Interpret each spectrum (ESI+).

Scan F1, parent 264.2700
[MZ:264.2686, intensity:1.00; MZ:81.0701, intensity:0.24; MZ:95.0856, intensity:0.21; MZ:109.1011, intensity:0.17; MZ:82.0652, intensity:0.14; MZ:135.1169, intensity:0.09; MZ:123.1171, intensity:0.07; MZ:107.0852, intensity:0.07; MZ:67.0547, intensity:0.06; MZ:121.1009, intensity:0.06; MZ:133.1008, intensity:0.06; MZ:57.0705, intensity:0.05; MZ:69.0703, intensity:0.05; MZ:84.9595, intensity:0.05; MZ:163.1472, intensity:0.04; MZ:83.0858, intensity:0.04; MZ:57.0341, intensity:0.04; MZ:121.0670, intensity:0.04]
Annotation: Composition C18H34N+; not identified further. Estimated probability 0.99. It comes off at 5.6 min.

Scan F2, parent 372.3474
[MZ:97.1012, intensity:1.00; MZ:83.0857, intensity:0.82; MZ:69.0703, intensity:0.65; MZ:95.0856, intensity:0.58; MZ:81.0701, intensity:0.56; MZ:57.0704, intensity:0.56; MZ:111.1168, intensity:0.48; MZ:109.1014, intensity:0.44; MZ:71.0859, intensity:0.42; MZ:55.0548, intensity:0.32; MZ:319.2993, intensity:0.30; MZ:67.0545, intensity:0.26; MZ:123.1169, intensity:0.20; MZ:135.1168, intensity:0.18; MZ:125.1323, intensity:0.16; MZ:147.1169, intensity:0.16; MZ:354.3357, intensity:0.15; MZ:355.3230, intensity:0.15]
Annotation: Composition C22H46NO3+; not identified further. Estimated probability 0.99. It comes off at 6.6 min.

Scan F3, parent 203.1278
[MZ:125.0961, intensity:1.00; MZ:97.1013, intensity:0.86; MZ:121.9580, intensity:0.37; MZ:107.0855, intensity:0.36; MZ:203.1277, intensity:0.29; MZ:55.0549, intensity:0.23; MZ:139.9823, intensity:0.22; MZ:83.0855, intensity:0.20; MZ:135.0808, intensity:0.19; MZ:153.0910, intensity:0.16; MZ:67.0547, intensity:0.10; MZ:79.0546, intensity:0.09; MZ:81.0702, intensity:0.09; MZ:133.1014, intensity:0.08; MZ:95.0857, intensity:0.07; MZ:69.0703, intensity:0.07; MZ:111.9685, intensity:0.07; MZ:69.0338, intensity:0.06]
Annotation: C10H19O4+; most likely C10H18O4 as [M+H]+. No structure assigned. Estimated probability 0.98. It comes off at 5.2 min.
Structure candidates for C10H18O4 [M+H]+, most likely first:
- COC(=O)CCCCCCCC(=O)O (46%)
- Sebacic acid, O=C(O)CCCCCCCCC(=O)O (21%)
- something else (33%)

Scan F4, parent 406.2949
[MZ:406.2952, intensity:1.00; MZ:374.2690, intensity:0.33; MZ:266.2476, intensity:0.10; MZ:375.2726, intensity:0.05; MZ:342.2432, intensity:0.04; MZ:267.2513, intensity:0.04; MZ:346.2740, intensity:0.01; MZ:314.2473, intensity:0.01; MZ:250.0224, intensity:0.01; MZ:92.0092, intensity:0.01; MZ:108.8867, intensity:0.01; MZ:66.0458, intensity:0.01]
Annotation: C24H40NO4+; most likely C24H39NO4 as [M+H]+. No structure assigned. Estimated probability 0.96. It comes off at 5.3 min.
Structure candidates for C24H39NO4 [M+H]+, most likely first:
- CCN1CC2(C)CCC(OC)C34C5CC6C(OC)CC(OC)(C(CC23)C14)C5C6O (14%)
- something else (86%)

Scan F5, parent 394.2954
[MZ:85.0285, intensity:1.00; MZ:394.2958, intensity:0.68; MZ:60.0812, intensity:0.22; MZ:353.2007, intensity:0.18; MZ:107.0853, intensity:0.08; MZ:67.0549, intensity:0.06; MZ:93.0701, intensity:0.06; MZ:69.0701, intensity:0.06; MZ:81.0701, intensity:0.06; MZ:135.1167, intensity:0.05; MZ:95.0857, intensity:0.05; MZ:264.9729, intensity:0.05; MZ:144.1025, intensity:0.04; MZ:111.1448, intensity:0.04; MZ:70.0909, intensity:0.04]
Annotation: Peaks explained: 85.0285 C4H5O2+, 60.0812 C3H10N+. Composition C23H40NO4+; not identified further. Estimated probability 1.00. It comes off at 5.7 min.

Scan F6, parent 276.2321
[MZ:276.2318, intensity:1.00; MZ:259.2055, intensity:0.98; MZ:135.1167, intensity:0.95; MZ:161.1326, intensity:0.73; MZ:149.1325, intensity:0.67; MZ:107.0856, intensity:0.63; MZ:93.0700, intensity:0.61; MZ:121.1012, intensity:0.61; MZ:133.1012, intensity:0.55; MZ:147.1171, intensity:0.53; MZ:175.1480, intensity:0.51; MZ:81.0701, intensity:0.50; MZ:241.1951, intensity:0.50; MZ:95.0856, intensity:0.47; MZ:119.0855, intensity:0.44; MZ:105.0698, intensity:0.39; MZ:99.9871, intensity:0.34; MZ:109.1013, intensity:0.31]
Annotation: Main product ions: 259.2055 C18H27O+, 161.1326 C12H17+, 149.1325 C11H17+, 135.1167 C10H15+. Composition C18H30NO+; not identified further. Estimated probability 0.98. It comes off at 5.4 min.

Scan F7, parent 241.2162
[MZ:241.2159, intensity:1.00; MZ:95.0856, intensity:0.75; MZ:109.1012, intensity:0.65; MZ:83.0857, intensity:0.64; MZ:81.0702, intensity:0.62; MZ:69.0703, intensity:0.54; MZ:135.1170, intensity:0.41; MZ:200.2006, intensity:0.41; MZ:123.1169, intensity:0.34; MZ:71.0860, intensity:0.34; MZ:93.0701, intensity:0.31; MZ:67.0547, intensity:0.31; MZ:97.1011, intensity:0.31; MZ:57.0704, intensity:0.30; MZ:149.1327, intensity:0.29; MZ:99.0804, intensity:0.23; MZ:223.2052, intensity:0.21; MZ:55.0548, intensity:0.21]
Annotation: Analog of FA 16:1; mass difference -14.0157, -CH2. (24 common, 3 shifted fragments) Formula C15H28O2, [M+H]+. Likely change: one CH2 fewer (demethylated form or lower homolog). Treat the relationship as a lead only. It comes off at 6.5 min.

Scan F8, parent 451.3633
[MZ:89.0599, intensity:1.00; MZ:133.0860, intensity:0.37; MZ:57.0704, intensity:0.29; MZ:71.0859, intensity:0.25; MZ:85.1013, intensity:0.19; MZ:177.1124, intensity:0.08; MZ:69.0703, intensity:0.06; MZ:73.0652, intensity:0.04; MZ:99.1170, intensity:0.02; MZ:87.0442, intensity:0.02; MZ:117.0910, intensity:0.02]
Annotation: Composition C24H51O7+; not identified further. Likely class: Organooxygen compounds. Estimated probability 1.00. It comes off at 6.7 min.

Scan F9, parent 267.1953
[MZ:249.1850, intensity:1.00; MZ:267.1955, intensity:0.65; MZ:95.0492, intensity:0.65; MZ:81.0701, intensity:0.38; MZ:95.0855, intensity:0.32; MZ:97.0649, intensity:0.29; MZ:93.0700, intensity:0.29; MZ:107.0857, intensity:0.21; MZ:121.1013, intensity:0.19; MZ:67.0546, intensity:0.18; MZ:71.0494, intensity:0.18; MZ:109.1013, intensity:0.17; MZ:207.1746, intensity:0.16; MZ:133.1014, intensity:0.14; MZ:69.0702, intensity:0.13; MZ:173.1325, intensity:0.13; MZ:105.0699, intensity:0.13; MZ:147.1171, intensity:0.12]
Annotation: Assigned ions: 249.1850 C16H25O2+, 95.0492 C6H7O+, 81.0701 C6H9+. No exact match. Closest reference: FA 18:2;O3 ([M+H-2H2O]+ 293.2111), shifted by -26.0157 (-C2H2). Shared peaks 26, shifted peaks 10. That gives C16H27O3+. The formula is firmer than the structure. It comes off at 5.1 min.

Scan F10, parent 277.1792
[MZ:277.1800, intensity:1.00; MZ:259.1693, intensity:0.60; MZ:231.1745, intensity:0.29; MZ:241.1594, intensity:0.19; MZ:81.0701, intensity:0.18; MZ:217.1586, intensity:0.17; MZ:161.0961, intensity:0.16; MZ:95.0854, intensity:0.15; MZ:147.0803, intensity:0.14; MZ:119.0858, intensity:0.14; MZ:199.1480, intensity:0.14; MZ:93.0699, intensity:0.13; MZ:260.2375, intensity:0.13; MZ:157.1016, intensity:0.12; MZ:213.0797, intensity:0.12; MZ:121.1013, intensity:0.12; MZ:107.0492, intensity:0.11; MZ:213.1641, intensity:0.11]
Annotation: Main product ions: 259.1693 C17H23O2+, 241.1594 C17H21O+, 231.1745 C16H23O+. Composition C17H25O3+; not identified further. Estimated probability 1.00. It comes off at 5.6 min.

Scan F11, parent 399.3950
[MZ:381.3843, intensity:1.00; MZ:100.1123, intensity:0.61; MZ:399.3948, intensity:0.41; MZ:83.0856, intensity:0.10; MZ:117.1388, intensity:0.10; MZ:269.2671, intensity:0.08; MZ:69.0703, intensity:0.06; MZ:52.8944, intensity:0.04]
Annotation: C24H51N2O2+; most likely C24H50N2O2 as [M+H]+. No structure assigned. Likely class: Fatty Acyls. Estimated probability 0.97. It comes off at 5.5 min.
Structure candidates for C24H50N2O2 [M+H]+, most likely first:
- N-(6-aminohexyl)-12-hydroxyoctadecanamide, CCCCCCC(O)CCCCCCCCCCC(=O)NCCCCCCN (30%)
- CCCCCCCCCCCCCCCC(O)CC(=O)NCCCCCCN (in silico) (4%)
- CCCCCCCCC(O)CCCCCCCCC(=O)NCCCCCCN (in silico) (3%)
- something else (63%)

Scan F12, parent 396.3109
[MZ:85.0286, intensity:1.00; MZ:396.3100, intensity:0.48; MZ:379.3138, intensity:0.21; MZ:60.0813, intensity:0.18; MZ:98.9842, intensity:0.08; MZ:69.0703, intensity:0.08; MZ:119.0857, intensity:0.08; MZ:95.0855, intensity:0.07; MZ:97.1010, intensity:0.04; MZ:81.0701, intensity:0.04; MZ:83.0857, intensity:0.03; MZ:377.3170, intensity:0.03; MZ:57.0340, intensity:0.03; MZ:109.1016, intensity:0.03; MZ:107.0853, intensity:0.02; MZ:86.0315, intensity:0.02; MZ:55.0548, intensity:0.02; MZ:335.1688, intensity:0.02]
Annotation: Composition C23H42NO4+; not identified further. Likely class: Fatty Acyls. Estimated probability 1.00. It comes off at 5.9 min.

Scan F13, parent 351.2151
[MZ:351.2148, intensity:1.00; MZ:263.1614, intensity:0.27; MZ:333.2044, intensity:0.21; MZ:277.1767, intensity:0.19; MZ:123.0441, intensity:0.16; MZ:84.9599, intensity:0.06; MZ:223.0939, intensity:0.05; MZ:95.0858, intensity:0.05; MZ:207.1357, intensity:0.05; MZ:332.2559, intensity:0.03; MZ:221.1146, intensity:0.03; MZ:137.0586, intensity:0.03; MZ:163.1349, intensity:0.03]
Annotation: C18H32NaO5+; most likely C18H32O5 as [M+Na]+. No structure assigned. Estimated probability 0.90. It comes off at 5.4 min.

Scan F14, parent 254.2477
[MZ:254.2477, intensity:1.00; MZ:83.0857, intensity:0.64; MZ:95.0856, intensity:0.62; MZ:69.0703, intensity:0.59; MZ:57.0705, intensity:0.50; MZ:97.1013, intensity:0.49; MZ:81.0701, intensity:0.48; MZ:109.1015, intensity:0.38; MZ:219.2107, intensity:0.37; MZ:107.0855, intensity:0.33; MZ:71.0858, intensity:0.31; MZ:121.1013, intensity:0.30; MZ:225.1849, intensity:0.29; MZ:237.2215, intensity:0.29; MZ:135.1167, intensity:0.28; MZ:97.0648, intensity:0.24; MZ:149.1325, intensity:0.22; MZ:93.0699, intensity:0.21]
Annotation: Main product ions: 97.1013 C7H13+, 95.0856 C7H11+, 83.0857 C6H11+, 81.0701 C6H9+, 69.0703 C5H9+, 57.0705 C4H9+. Composition C16H32NO+; not identified further. Estimated probability 1.00. It comes off at 5.7 min.

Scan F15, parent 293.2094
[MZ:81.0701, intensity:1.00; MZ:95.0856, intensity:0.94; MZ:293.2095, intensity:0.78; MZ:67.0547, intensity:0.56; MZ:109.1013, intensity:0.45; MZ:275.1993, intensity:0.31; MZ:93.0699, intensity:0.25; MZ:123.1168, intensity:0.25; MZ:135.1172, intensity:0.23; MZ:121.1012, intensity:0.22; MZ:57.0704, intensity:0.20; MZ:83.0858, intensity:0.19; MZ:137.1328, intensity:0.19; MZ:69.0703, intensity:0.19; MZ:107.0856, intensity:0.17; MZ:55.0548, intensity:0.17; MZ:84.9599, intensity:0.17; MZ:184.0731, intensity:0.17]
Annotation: Composition C16H30NaO3+; not identified further. This ion alone may not settle the call. Estimated probability 0.93. It comes off at 6.4 min.

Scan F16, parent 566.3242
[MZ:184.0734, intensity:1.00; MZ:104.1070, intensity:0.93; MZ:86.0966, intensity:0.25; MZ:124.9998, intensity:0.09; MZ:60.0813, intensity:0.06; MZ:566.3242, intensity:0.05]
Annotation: Composition C28H50NNaO7P+; not identified further. Estimated probability 0.98. It comes off at 5.9 min.

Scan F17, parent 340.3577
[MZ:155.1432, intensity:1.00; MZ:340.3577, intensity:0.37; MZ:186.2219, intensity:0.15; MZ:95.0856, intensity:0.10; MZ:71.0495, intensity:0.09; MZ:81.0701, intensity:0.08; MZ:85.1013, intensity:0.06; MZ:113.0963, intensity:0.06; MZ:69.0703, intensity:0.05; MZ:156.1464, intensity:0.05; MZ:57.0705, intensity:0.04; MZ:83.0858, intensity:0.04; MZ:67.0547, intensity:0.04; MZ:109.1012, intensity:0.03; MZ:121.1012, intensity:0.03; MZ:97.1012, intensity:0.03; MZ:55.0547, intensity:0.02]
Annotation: Fragment formulas: 186.2219 C12H28N+, 155.1432 C10H19O+. Composition C22H46NO+; not identified further. Estimated probability 0.99. It comes off at 6.5 min.

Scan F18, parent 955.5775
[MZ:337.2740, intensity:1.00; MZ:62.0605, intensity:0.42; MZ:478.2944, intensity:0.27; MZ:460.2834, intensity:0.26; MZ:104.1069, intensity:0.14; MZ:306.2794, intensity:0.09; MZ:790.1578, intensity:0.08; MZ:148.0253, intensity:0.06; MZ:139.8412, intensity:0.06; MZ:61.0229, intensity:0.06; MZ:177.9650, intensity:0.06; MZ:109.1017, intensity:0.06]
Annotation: Composition C46H89N2O14P2+; not identified further. Likely class: Glycerophospholipids. Estimated probability 0.91. It comes off at 6.0 min.

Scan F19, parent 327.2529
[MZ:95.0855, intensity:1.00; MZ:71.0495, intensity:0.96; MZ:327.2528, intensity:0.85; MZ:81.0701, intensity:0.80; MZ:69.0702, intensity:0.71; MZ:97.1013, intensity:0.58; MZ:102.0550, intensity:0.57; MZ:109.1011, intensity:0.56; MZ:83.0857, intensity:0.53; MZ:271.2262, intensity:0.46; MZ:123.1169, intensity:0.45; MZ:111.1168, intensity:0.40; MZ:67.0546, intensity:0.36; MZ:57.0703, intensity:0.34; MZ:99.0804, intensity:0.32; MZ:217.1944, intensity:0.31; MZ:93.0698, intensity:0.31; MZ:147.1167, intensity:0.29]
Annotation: Composition C19H35O4+; not identified further. Estimated probability 1.00. It comes off at 5.9 min.

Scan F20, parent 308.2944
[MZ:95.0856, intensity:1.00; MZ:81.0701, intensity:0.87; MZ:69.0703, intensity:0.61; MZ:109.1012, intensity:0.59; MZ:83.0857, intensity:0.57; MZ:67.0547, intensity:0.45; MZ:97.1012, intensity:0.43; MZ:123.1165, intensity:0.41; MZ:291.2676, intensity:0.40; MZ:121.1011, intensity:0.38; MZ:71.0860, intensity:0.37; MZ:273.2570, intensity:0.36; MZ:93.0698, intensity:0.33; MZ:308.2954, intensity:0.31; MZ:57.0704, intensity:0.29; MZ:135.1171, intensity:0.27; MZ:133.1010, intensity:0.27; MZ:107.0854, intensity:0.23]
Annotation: Fragment formulas: 95.0856 C7H11+, 81.0701 C6H9+, 69.0703 C5H9+. Composition C20H38NO+; not identified further. Estimated probability 0.99. It comes off at 6.7 min.

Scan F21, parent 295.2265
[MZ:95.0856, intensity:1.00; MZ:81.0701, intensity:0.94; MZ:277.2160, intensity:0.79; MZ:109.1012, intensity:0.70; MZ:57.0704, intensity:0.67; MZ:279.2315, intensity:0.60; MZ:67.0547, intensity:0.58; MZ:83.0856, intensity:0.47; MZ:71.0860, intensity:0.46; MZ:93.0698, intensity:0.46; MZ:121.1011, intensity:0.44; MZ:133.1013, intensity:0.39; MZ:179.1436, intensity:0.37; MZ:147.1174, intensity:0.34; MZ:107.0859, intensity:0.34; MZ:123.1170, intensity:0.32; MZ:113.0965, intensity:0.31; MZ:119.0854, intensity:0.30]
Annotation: Tentative: FA 18:3;O (C18H30O3, [M+H]+). It comes off at 6.2 min.

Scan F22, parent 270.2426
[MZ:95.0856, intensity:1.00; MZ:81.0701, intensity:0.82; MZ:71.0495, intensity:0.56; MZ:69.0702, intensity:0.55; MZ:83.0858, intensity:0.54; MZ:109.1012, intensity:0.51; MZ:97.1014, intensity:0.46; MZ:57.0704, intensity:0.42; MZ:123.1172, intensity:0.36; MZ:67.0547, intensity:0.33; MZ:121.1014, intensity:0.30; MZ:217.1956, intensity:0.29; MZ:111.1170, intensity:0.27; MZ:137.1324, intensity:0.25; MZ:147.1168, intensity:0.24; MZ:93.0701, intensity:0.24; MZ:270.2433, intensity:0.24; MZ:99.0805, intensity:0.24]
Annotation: Peaks explained: 95.0856 C7H11+, 81.0701 C6H9+. Composition C16H32NO2+; not identified further. Estimated probability 0.99. It comes off at 5.7 min.

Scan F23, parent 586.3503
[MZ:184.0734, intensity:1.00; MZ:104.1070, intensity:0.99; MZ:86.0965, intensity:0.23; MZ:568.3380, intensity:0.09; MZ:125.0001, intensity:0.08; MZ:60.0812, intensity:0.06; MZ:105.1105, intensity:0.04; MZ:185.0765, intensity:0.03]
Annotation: [M+H]+ of PC 22:4, C30H52NO8P. Estimated probability 0.96. It comes off at 5.3 min.

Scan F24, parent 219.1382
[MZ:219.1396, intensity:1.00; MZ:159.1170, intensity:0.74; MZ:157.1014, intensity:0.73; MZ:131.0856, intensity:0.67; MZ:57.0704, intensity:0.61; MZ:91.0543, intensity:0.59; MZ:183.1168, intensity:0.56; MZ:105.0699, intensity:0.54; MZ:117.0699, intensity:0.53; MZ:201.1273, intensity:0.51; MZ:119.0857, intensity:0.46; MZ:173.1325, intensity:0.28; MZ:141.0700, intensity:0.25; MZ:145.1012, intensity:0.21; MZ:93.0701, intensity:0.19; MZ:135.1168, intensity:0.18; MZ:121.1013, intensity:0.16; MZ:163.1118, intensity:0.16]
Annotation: Fragments: 159.1170 C12H15+, 157.1014 C12H13+. Composition C14H19O2+; not identified further. Estimated probability 0.99. It comes off at 6.6 min.

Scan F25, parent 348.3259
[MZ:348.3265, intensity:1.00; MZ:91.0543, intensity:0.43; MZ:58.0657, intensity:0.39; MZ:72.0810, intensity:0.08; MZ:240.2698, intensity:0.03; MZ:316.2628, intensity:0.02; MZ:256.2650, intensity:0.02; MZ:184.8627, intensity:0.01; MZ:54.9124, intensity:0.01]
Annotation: Composition C23H42NO+; not identified further. Likely class: Benzene and substituted derivatives. Estimated probability 1.00. It comes off at 6.0 min.

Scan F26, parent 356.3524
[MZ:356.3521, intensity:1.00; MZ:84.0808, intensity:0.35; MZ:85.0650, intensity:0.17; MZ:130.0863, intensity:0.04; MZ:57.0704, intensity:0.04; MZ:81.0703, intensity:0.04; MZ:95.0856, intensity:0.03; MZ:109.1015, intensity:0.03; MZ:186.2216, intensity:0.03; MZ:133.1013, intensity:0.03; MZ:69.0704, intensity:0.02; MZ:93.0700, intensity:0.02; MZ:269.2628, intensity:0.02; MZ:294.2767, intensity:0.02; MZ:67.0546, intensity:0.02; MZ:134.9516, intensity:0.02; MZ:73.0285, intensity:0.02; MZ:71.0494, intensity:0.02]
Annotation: Fragment formulas: 130.0863 C6H12NO2+, 85.0650 C5H9O+, 84.0808 C5H10N+. Best ion formula, uncertain: C22H46NO2+. Estimated probability 0.77. It comes off at 5.5 min.
Structure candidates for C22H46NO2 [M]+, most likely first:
- CCCCCCCCCC[N+](C)(C)CCCCCCCCCC(=O)O (in silico) (7%)
- something else (93%)

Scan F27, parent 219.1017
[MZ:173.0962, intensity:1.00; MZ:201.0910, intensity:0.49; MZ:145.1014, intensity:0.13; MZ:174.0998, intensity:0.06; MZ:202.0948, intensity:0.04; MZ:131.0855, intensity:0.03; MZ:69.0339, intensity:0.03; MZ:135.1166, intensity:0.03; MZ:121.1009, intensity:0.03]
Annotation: C13H15O3+; most likely C13H14O3 as [M+H]+. No structure assigned. Estimated probability 0.98. It comes off at 5.9 min.

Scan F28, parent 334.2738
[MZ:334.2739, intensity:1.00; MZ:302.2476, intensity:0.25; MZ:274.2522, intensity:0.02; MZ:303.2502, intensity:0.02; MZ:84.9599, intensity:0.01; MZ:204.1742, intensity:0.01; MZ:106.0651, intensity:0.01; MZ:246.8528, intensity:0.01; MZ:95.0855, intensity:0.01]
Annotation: C21H36NO2+; most likely C21H35NO2 as [M+H]+. No structure assigned. Estimated probability 0.83. It comes off at 5.6 min.

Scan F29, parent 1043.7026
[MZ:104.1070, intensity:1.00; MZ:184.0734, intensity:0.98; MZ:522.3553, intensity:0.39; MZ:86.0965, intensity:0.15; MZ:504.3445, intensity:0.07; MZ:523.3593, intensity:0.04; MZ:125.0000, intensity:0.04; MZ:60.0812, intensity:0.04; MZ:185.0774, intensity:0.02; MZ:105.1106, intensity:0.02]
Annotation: Peaks explained: 184.0734 C5H15NO4P+, 104.1070 C5H14NO+. Composition C52H105N2O14P2+; not identified further. Likely class: Glycerophospholipids. Estimated probability 0.99. It comes off at 6.4 min.

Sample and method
Species: Mus musculus
MS platform: Q Exactive
Extract: methanol-water (4:1)
Material: serum
Strain: C57BL/6N
Method: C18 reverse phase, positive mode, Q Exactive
Treatment: sleep deprivation
Dataset: ONR Primary - plasma
Keywords: sleep, GNPS, plasma, metabolomics
